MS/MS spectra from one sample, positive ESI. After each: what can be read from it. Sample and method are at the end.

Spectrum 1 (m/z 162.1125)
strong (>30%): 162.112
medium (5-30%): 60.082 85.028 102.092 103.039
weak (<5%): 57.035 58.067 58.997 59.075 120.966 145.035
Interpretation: The ion is C7H16NO3+. RT = 23 s.
Assigned peaks: m/z 58.067 C3H8N+; m/z 60.082 C3H10N+; m/z 85.028 C4H5O2+; m/z 102.092 C5H12NO+; m/z 103.039 C4H7O3+; m/z 162.112 C7H16NO3+ (precursor)

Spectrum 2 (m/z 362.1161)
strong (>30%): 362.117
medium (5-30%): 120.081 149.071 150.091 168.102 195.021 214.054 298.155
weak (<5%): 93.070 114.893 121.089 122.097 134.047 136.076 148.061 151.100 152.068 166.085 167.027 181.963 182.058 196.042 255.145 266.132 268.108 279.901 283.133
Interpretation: [M+H]+ of C17H19N3O4S: Omeprazole sulfone, COc1ccc2nc(S(=O)(=O)Cc3ncc(C)c(OC)c3C)[nH]c2c1. Class: Benzimidazoles. RT = 25 s.
Assigned peaks: m/z 93.070 C7H9+; m/z 120.081 C8H10N+; m/z 122.097 C8H12N+; m/z 136.076 C8H10NO+ from *c1ncc(C)c(OC)c1C; m/z 149.071 C8H9N2O+ from *c1nc2ccc(OC)cc2[nH]1; m/z 150.091 C9H12NO+ from *Cc1ncc(C)c(OC)c1C; m/z 167.027 C7H7N2OS+; m/z 168.102 C9H14NO2+; m/z 196.042 C9H10NO2S+; m/z 214.054 C9H12NO3S+ from *S(=O)(=O)Cc1ncc(C)c(OC)c1C; m/z 268.108 C15H14N3O2+; m/z 298.155 C17H20N3O2+; m/z 362.117 C17H20N3O4S+ (precursor)
Candidates for C17H19N3O4S [M+H]+, with the chance of each: Omeprazole sulfone, COc1ccc2nc(S(=O)(=O)Cc3ncc(C)c(OC)c3C)[nH]c2c1 (94%); none of these (6%)

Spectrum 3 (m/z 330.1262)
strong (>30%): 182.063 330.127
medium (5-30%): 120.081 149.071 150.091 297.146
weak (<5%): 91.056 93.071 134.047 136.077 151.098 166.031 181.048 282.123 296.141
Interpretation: Ufiprazole, C17H19N3O2S, [M+H]+, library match (level 2). SMILES COc1ccc2nc(SCc3ncc(C)c(OC)c3C)[nH]c2c1. RT = 31 s.
Assigned peaks: m/z 91.056 C4H11S+; m/z 93.071 C7H9+; m/z 120.081 C8H10N+; m/z 136.077 C8H10NO+ from *c1ncc(C)c(OC)c1C; m/z 149.071 C8H9N2O+ from *c1nc2ccc(OC)cc2[nH]1; m/z 150.091 C9H12NO+ from *Cc1ncc(C)c(OC)c1C; m/z 166.031 C8H8NOS+; m/z 182.063 C9H12NOS+ from *SCc1ncc(C)c(OC)c1C; m/z 282.123 C16H16N3O2+; m/z 296.141 C17H18N3O2+; m/z 330.127 C17H20N3O2S+ (precursor)

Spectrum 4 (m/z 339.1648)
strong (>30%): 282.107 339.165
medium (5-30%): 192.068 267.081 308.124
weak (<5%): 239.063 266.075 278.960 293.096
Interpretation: C19H23N4S+; most likely C19H22N4S as [M+H]+. No structure assigned. Class: Benzodiazepines. RT = 38 s.
Assigned peaks: m/z 239.063 C14H11N2S+; m/z 266.075 C15H12N3S+; m/z 282.107 C16H16N3S+; m/z 308.124 C18H18N3S+; m/z 339.165 C19H23N4S+ (precursor)
Candidates for C19H22N4S [M+H]+, with the chance of each: CSc1ccc2c(c1)N=C(N1CCN(C)CC1)c1ccccc1N2 (20%); CSc1ccc2c(c1)C(N1CCN(C)CC1)=Nc1ccccc1N2 (in silico) (12%); none of these (68%)

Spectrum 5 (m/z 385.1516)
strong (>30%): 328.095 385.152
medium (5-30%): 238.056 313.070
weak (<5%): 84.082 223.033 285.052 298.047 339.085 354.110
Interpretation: C20H25N4S2+; most likely C20H24N4S2 as [M+H]+. No structure assigned. RT = 54 s.
Assigned peaks: m/z 223.033 C13H7N2S+; m/z 285.052 C15H13N2S2+; m/z 298.047 C15H12N3S2+; m/z 328.095 C17H18N3S2+; m/z 354.110 C19H20N3S2+; m/z 385.152 C20H25N4S2+ (precursor)

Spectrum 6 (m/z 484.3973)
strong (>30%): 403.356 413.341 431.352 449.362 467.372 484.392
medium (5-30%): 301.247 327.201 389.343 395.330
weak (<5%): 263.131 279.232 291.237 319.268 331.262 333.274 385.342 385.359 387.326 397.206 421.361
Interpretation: Ion formula probably C28H54NO5+. RT = 62 s.
Assigned peaks: m/z 389.343 C26H45O2+; m/z 395.330 C28H43O+; m/z 403.356 C27H47O2+; m/z 413.341 C28H45O2+; m/z 431.352 C28H47O3+; m/z 449.362 C28H49O4+; m/z 467.372 C28H51O5+

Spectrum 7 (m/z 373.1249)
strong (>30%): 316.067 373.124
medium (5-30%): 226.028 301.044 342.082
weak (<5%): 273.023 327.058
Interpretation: C19H22ClN4S+; most likely C19H21ClN4S as [M+H]+. No structure assigned. RT = 69 s.
Assigned peaks: m/z 273.023 C14H10ClN2S+; m/z 316.067 C16H15ClN3S+; m/z 342.082 C18H17ClN3S+; m/z 373.124 C19H22ClN4S+ (precursor)

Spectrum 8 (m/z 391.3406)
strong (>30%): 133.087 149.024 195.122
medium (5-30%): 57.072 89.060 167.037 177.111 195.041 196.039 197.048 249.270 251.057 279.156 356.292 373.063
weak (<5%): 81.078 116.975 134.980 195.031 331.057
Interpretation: The ion is C22H47O5+. Another ion of the same compound would help confirm this. RT = 163 s.
Assigned peaks: m/z 195.122 C8H19O5+

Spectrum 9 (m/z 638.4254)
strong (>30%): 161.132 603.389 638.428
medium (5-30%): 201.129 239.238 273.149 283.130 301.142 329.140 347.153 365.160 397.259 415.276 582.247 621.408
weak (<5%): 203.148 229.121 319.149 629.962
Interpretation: C35H60NO9+; most likely C35H56O9 as [M+NH4]+. No structure assigned. RT = 213 s.
Assigned peaks: m/z 161.132 C12H17+; m/z 201.129 C14H17O+; m/z 239.238 C16H31O+; m/z 273.149 C17H21O3+; m/z 301.142 C18H21O4+; m/z 319.149 C25H19+; m/z 329.140 C19H21O5+; m/z 365.160 C19H25O7+; m/z 397.259 C22H37O6+; m/z 603.389 C35H55O8+; m/z 638.428 C35H60NO9+ (precursor)

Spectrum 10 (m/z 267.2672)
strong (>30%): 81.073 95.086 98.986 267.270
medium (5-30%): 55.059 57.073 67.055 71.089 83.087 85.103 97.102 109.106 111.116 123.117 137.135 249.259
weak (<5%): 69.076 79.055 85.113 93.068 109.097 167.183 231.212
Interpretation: The ion is C18H35O+. Possibly formed in the source. RT = 224 s.
Assigned peaks: m/z 67.055 C5H7+; m/z 79.055 C6H7+; m/z 83.087 C6H11+; m/z 85.103 C6H13+; m/z 95.086 C7H11+; m/z 97.102 C7H13+; m/z 111.116 C8H15+; m/z 123.117 C9H15+; m/z 249.259 C18H33+; m/z 267.270 C18H35O+ (precursor)

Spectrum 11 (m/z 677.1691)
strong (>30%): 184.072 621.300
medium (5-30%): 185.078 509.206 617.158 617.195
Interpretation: Unassigned. RT = 292 s

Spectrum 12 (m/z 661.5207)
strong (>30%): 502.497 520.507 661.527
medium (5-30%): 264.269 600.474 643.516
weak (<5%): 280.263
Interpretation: [M+H]+ of PE-Cer 34:1;O2, C36H73N2O6P. RT = 363 s.
Assigned peaks: m/z 264.269 C18H34N+; m/z 280.263 C18H34NO+; m/z 502.497 C34H64NO+; m/z 520.507 C34H66NO2+; m/z 600.474 C34H67NO5P+; m/z 643.516 C36H72N2O5P+; m/z 661.527 C36H74N2O6P+ (precursor)

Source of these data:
Species: Homo sapiens
Study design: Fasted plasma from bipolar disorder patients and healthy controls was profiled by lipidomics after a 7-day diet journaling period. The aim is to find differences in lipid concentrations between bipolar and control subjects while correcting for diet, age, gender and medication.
Sample: material: fasted plasma; clinical group: bipolar disorder (type I); method: positive mode QTOF
Data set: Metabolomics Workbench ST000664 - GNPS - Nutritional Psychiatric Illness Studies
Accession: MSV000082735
